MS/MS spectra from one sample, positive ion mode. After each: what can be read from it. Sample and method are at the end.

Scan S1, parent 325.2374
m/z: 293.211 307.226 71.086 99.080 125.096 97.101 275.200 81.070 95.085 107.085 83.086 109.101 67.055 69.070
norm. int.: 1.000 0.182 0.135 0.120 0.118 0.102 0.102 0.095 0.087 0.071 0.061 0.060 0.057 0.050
annotation: [C18H29O3+ loss of CH4O] [C19H31O3+ loss of H2O] [C5H11+] [C6H11O+] [C8H13O+] [C7H13+] [C18H27O2+ loss of CH6O2] [C6H9+] [C7H11+] [C8H11+] [C6H11+] [C8H13+] [C5H7+] [C5H9+]
Interpretation: Ion C19H33O4+, likely [M+H]+ of C19H32O4; structure open. (p = 0.95). RT = 424 s

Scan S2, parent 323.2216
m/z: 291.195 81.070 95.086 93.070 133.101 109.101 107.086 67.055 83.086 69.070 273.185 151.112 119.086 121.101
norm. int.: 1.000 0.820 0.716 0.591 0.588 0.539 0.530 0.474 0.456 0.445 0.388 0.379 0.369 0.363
annotation: [C18H27O3+ loss of CH4O] [C6H9+] [C7H11+] [C7H9+] - [C8H13+] [C8H11+] [C5H7+] [C6H11+] [C5H9+] [C18H25O2+ loss of CH6O2] [C10H15O+] [C9H11+] -
Interpretation: The ion is C19H31O4+. (p = 1.00). RT = 426 s

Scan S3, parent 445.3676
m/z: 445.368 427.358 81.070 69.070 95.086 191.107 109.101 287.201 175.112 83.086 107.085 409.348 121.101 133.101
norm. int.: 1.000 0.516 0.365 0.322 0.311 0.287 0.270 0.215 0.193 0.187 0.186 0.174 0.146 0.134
annotation: [C29H49O3+ precursor] [C29H47O2+ loss of H2O] [C6H9+] [C5H9+] [C7H11+] - [C8H13+] - [C12H15O+] [C6H11+] [C8H11+] - - -
Interpretation: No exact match. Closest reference: cholestan-6-oxo-3,5-diol (LMST01010126), CC(C)CCCC(C)C1CCC2C3CC(=O)C4(O)CC(O)CCC4(C)C3CCC12C ([M+H-H2O]+ 401.3414), shifted by +44.0262 (+C2H4O). Ion formula C29H49O3+. Treat the relationship as a lead only. RT = 428 s

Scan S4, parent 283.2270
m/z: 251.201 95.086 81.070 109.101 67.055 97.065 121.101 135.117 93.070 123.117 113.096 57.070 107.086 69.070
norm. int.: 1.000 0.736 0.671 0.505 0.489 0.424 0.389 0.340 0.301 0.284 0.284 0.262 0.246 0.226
annotation: [C16H27O2+ loss of CH4O] [C7H11+] [C6H9+] [C8H13+] [C5H7+] [C6H9O+] - - [C7H9+] [C9H15+] [C7H13O+] [C4H9+] [C8H11+] [C5H9+]
Interpretation: The ion is C17H31O3+. (p = 0.98). RT = 428 s

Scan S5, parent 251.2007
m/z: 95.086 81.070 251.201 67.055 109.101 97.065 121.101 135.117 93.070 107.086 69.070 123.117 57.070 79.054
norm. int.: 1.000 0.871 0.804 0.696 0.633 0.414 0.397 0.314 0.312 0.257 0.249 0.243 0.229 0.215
annotation: [C7H11+] [C6H9+] [C16H27O2+ precursor] [C5H7+] [C8H13+] [C6H9O+] - - [C7H9+] [C8H11+] [C5H9+] [C9H15+] [C4H9+] [C6H7+]
Interpretation: The ion is C16H27O2+. (p = 1.00). RT = 428 s

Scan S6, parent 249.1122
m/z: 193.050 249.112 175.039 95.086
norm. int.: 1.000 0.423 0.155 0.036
annotation: [C10H9O4+ loss of C4H8] [C14H17O4+ precursor] [C10H7O3+ loss of C4H10O] -
Interpretation: The ion is C14H17O4+. (p = 0.99). RT = 430 s

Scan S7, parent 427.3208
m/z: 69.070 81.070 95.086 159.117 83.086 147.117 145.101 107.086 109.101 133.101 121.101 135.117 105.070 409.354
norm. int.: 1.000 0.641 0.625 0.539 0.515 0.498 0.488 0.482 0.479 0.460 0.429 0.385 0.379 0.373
annotation: [C5H9+] [C6H9+] [C7H11+] [C12H15+] [C6H11+] [C11H15+] [C11H13+] [C8H11+] [C8H13+] - - - [C8H9+] -
Interpretation: The ion is C28H43O3+. (p = 0.98). RT = 431 s

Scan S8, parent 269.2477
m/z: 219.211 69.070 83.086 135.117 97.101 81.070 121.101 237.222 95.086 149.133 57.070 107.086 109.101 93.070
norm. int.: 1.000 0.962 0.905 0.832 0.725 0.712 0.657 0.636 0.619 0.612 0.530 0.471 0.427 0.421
annotation: [C16H27+ loss of CH6O2] [C5H9+] [C6H11+] - [C7H13+] [C6H9+] - [C16H29O+ loss of CH4O] [C7H11+] - [C4H9+] [C8H11+] [C8H13+] [C7H9+]
Interpretation: The ion is C17H33O2+. (p = 1.00). RT = 432 s.
Candidates for C17H34O3 [M+H-H2O]+, with the chance of each: methyl 7-hydroxyhexadecanoate, CCCCCCCCCC(O)CCCCCC(=O)OC (7%); methyl 10-hydroxyhexadecanoate, CCCCCCC(O)CCCCCCCCC(=O)OC (7%); methyl 8-hydroxyhexadecanoate, CCCCCCCCC(O)CCCCCCC(=O)OC (6%); methyl 6-hydroxyhexadecanoate, CCCCCCCCCCC(O)CCCCC(=O)OC (5%); methyl 9-hydroxyhexadecanoate, CCCCCCCC(O)CCCCCCCC(=O)OC (3%); other (72%)

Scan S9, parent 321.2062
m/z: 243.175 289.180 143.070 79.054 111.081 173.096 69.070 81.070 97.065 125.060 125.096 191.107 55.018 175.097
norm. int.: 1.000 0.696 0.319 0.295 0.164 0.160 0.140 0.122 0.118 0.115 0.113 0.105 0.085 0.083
annotation: [C17H23O+ loss of C2H6O3] [C18H25O3+ loss of CH4O] [C7H11O3+] [C6H7+] [C7H11O+] [C12H13O+] [C5H9+] [C6H9+] [C6H9O+] [C7H9O2+] [C8H13O+] [C12H15O2+] [C3H3O+] [C8H15O4+]
Interpretation: Ion C19H29O4+, likely [M+H]+ of C19H28O4; structure open. (p = 0.94). RT = 433 s

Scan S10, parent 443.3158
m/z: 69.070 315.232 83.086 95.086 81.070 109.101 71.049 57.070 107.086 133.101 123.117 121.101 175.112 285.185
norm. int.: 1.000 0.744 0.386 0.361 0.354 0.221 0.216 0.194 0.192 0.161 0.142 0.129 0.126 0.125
annotation: [C5H9+] - [C6H11+] [C7H11+] [C6H9+] [C8H13+] [C4H7O+] [C4H9+] [C8H11+] - [C9H15+] - [C12H15O+] -
Interpretation: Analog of Ergosterol peroxide (CC(C)C(C)C=CC(C)C1CCC2C1(C)CCC1C23C=CC2(CC(O)CCC12C)OO3); mass difference +13.9793, +O -H2. So [M+H]+ of C28H42O4. The formula is firmer than the structure. RT = 436 s

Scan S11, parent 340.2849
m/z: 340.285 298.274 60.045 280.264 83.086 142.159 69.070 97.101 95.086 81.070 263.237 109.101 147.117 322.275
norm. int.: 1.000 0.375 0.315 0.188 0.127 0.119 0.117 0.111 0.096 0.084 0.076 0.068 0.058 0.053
annotation: [C20H38NO3+ precursor] [C18H36NO2+ loss of C2H2O] [C2H6NO+] [C18H34NO+ loss of C2H4O2] [C6H11+] [C9H20N+] [C5H9+] [C7H13+] [C7H11+] [C6H9+] [C18H31O+ loss of C2H7NO2] [C8H13+] [C11H15+] [C20H36NO2+ loss of H2O]
Interpretation: Ion C20H38NO3+, likely [M+H]+ of C20H37NO3; structure open. (p = 0.80). RT = 437 s

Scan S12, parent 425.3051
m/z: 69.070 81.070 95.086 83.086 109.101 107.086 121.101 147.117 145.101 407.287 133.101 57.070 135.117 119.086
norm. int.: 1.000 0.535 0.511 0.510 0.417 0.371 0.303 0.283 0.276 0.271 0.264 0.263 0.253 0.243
annotation: [C5H9+] [C6H9+] [C7H11+] [C6H11+] [C8H13+] [C8H11+] - [C11H15+] [C11H13+] - - [C4H9+] - [C9H11+]
Interpretation: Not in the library, but it fragments like Ergosterol peroxide (CC(C)C(C)C=CC(C)C1CCC2C1(C)CCC1C23C=CC2(CC(O)CCC12C)OO3) offset by -4.0313 = -H4. That gives C28H40O3 ([M+H]+). The scaffold is a hypothesis. RT = 437 s

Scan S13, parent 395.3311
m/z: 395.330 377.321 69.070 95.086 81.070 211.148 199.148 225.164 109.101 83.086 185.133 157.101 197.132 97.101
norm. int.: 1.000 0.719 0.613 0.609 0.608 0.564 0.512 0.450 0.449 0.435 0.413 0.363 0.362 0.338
annotation: [C28H43O+ precursor] [C28H41+ loss of H2O] [C5H9+] [C7H11+] [C6H9+] [C16H19+] [C15H19+] [C17H21+] [C8H13+] [C6H11+] [C14H17+] [C12H13+] [C15H17+] [C7H13+]
Interpretation: The ion is C28H43O+. (p = 1.00). RT = 440 s

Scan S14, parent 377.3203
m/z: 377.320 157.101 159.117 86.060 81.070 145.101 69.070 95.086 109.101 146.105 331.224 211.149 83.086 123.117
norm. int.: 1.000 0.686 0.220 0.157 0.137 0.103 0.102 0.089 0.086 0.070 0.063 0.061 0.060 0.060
annotation: [C28H41+ precursor] [C12H13+] [C12H15+] - [C6H9+] [C11H13+] [C5H9+] [C7H11+] [C8H13+] - - [C16H19+] [C6H11+] [C9H15+]
Interpretation: The ion is C28H41+. (p = 0.93). RT = 441 s

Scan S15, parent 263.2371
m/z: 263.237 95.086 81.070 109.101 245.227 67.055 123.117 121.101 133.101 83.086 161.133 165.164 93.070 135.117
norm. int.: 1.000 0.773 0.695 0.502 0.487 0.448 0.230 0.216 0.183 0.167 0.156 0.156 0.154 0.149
annotation: [C18H31O+ precursor] [C7H11+] [C6H9+] [C8H13+] [C18H29+ loss of H2O] [C5H7+] [C9H15+] - - [C6H11+] [C12H17+] [C12H21+ loss of C6H10O] [C7H9+] -
Interpretation: The ion is C18H31O+. (p = 1.00). RT = 442 s

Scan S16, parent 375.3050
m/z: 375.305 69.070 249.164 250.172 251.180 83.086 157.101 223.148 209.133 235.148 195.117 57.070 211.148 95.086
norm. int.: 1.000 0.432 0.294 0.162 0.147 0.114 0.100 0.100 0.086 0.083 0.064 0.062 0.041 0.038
annotation: [C28H39+ precursor] [C5H9+] [C19H21+] [C19H22+•] [C19H23+] [C6H11+] [C12H13+] [C17H19+] [C16H17+] [C18H19+] [C15H15+] [C4H9+] [C16H19+] [C7H11+]
Interpretation: The ion is C28H39+. (p = 1.00). RT = 443 s

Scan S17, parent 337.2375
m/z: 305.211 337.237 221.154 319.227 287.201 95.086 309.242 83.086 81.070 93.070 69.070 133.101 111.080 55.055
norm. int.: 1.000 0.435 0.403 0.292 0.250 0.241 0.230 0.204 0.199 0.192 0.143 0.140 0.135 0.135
annotation: [C19H29O3+ loss of CH4O] [C20H33O4+ precursor] [C14H21O2+] [C20H31O3+ loss of H2O] [C19H27O2+ loss of CH6O2] [C7H11+] [C19H33O3+ loss of CO] [C6H11+] [C6H9+] [C7H9+] [C5H9+] - [C7H11O+] [C4H7+]
Interpretation: The ion is C20H33O4+. (p = 1.00). RT = 444 s

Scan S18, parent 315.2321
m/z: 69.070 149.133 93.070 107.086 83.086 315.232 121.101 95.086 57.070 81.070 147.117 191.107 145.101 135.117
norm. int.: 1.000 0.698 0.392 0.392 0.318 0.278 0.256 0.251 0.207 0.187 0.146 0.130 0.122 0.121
annotation: [C5H9+] [C11H17+] [C7H9+] [C8H11+] [C6H11+] [C21H31O2+ precursor] - [C7H11+] [C4H9+] [C6H9+] [C11H15+] [C12H15O2+] [C11H13+] -
Interpretation: The ion is C21H31O2+. (p = 1.00). RT = 447 s

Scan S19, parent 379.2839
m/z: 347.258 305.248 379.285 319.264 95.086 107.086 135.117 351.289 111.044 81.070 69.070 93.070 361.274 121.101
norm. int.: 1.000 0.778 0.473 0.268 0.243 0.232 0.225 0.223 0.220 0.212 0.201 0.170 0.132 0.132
annotation: [C22H35O3+ loss of CH4O] [C20H33O2+ loss of C3H6O2] [C23H39O4+ precursor] [C21H35O2+ loss of C2H4O2] [C7H11+] [C8H11+] - [C22H39O3+ loss of CO] [C6H7O2+] [C6H9+] [C5H9+] [C7H9+] [C23H37O3+ loss of H2O] -
Interpretation: The ion is C23H39O4+. (p = 0.99). RT = 448 s

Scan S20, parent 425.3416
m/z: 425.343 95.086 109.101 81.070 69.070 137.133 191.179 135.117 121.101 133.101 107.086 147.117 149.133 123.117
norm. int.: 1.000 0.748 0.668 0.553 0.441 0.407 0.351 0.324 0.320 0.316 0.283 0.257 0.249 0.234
annotation: [C29H45O2+ precursor] [C7H11+] [C8H13+] [C6H9+] [C5H9+] [C10H17+] [C14H23+] - - - [C8H11+] [C11H15+] [C11H17+] [C9H15+]
Interpretation: The ion is C29H45O2+. (p = 0.90). RT = 448 s

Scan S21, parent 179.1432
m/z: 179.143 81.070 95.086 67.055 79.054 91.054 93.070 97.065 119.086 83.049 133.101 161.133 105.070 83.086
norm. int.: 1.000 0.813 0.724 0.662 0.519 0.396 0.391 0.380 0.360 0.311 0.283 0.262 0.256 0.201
annotation: [C12H19O+ precursor] [C6H9+ loss of C6H10O] [C7H11+ loss of C5H8O] [C5H7+] [C6H7+] [C7H7+ loss of C5H12O] [C7H9+ loss of C5H10O] [C6H9O+ loss of C6H10] [C9H11+ loss of C3H8O] [C5H7O+ loss of C7H12] - [C12H17+ loss of H2O] [C8H9+ loss of C4H10O] [C6H11+ loss of C6H8O]
Interpretation: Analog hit: FA 18:2 | [M+H-H2O]+ | delta -84.0939 | -C6H12. Ion formula C12H19O+. RT = 450 s

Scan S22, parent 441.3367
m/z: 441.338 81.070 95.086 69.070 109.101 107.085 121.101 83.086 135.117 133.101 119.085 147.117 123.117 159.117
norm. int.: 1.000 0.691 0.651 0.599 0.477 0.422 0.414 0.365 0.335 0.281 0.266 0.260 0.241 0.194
annotation: [C29H45O3+ precursor] [C6H9+] [C7H11+] [C5H9+] [C8H13+] [C8H11+] - [C6H11+] - - [C9H11+] [C11H15+] [C9H15+] [C12H15+]
Interpretation: Level 3: related to the [M+H-H2O]+ ion of enoxolone, CC1(C(=O)O)CCC2(C)CCC3(C)C(=CC(=O)C4C5(C)CCC(O)C(C)(C)C5CCC43C)C2C1, with -C (-12.0000 Da). That gives C29H45O3+. Treat the relationship as a lead only. RT = 450 s

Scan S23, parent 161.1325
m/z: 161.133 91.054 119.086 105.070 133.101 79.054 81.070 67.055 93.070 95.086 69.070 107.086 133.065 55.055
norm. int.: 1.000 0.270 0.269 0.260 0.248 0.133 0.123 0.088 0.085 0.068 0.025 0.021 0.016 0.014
annotation: [C12H17+ precursor] [C7H7+ loss of C5H10] [C9H11+ loss of C3H6] [C8H9+ loss of C4H8] - [C6H7+ loss of C6H10] [C6H9+ loss of C6H8] [C5H7+ loss of C7H10] [C7H9+ loss of C5H8] [C7H11+ loss of C5H6] [C5H9+ loss of C7H8] [C8H11+ loss of C4H6] - [C4H7+]
Interpretation: The ion is C12H17+. (p = 0.99). RT = 451 s

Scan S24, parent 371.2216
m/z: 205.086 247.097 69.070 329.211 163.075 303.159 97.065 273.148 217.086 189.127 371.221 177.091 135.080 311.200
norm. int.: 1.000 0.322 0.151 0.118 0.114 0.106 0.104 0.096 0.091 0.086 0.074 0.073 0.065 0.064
annotation: [C12H13O3+] [C14H15O4+] [C5H9+] [C21H29O3+ loss of C2H2O] [C10H11O2+] [C18H23O4+ loss of C5H8] [C6H9O+] [C17H21O3+ loss of C6H10O] [C13H13O3+] [C13H17O+] [C23H31O4+ precursor] [C11H13O2+] [C9H11O+] [C21H27O2+ loss of C2H4O2]
Interpretation: The ion is C23H31O4+. (p = 0.99). RT = 451 s

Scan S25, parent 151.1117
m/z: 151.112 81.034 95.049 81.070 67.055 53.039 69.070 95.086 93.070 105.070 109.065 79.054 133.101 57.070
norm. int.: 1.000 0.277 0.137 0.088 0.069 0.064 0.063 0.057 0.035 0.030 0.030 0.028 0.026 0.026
annotation: [C10H15O+ precursor] [C5H5O+ loss of C5H10] [C6H7O+ loss of C4H8] [C6H9+ loss of C4H6O] [C5H7+ loss of C5H8O] [C4H5+ loss of C6H10O] [C5H9+ loss of C5H6O] [C7H11+ loss of C3H4O] [C7H9+ loss of C3H6O] [C8H9+ loss of C2H6O] [C7H9O+ loss of C3H6] [C6H7+ loss of C4H8O] - [C4H9+ loss of C6H6O]
Interpretation: The ion is C10H15O+. (p = 1.00). RT = 453 s

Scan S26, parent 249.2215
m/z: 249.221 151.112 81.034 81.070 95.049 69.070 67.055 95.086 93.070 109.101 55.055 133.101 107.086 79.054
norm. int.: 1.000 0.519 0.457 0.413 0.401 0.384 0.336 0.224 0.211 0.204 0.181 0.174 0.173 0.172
annotation: [C17H29O+ precursor] [C10H15O+ loss of C7H14] [C5H5O+] [C6H9+] [C6H7O+] [C5H9+] [C5H7+] [C7H11+] [C7H9+] [C8H13+] [C4H7+] - [C8H11+] [C6H7+]
Interpretation: The ion is C17H29O+. (p = 0.98). RT = 453 s

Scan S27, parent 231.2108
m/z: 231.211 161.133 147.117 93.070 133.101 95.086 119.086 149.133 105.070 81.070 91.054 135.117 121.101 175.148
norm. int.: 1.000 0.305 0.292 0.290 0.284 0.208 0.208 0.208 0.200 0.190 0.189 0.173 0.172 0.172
annotation: [C17H27+ precursor] [C12H17+ loss of C5H10] [C11H15+ loss of C6H12] [C7H9+] - [C7H11+] [C9H11+] [C11H17+ loss of C6H10] [C8H9+] [C6H9+] [C7H7+] - - [C13H19+ loss of C4H8]
Interpretation: The ion is C17H27+. (p = 1.00). RT = 454 s

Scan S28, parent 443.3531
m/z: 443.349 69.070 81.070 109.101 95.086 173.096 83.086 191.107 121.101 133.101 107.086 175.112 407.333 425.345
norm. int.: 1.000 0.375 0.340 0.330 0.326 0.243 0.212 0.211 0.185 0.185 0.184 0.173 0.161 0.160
annotation: [C29H47O3+ precursor] [C5H9+] [C6H9+] [C8H13+] [C7H11+] [C12H13O+] [C6H11+] [C12H15O2+] - - [C8H11+] [C12H15O+] - -
Interpretation: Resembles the [M+H]+ spectrum of Ergosterol peroxide (CC(C)C(C)C=CC(C)C1CCC2C1(C)CCC1C23C=CC2(CC(O)CCC12C)OO3, m/z 429.3363); the precursor differs by +CH2. Likely C29H46O3, observed as [M+H]+. Probably one more CH2 (methylated form or homolog); the site is not known. Treat the relationship as a lead only. RT = 454 s

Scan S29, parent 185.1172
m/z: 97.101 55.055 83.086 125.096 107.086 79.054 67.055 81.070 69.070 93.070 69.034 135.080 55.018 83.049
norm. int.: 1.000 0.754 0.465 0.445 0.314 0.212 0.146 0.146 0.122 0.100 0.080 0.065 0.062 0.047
annotation: [C7H13+ loss of C3H4O3] [C4H7+] [C6H11+] [C8H13O+ loss of C2H4O2] [C8H11+ loss of C2H6O3] [C6H7+] [C5H7+] [C6H9+] [C5H9+] [C7H9+ loss of C3H8O3] [C4H5O+] [C9H11O+ loss of CH6O2] [C3H3O+] [C5H7O+]
Interpretation: The ion is C10H17O3+. (p = 1.00). RT = 455 s

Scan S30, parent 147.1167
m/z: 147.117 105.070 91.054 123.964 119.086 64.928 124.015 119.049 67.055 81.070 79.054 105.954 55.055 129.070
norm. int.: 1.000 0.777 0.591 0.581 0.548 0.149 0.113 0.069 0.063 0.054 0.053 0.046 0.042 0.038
annotation: [C11H15+ precursor] [C8H9+ loss of C3H6] [C7H7+ loss of C4H8] - [C9H11+ loss of C2H4] - - - [C5H7+ loss of C6H8] [C6H9+ loss of C5H6] [C6H7+ loss of C5H8] - [C4H7+ loss of C7H8] -
Interpretation: The ion is C11H15+. (p = 1.00). RT = 456 s

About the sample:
Source given for the study: environmental samples
Acquired on: Q Exactive
Preparation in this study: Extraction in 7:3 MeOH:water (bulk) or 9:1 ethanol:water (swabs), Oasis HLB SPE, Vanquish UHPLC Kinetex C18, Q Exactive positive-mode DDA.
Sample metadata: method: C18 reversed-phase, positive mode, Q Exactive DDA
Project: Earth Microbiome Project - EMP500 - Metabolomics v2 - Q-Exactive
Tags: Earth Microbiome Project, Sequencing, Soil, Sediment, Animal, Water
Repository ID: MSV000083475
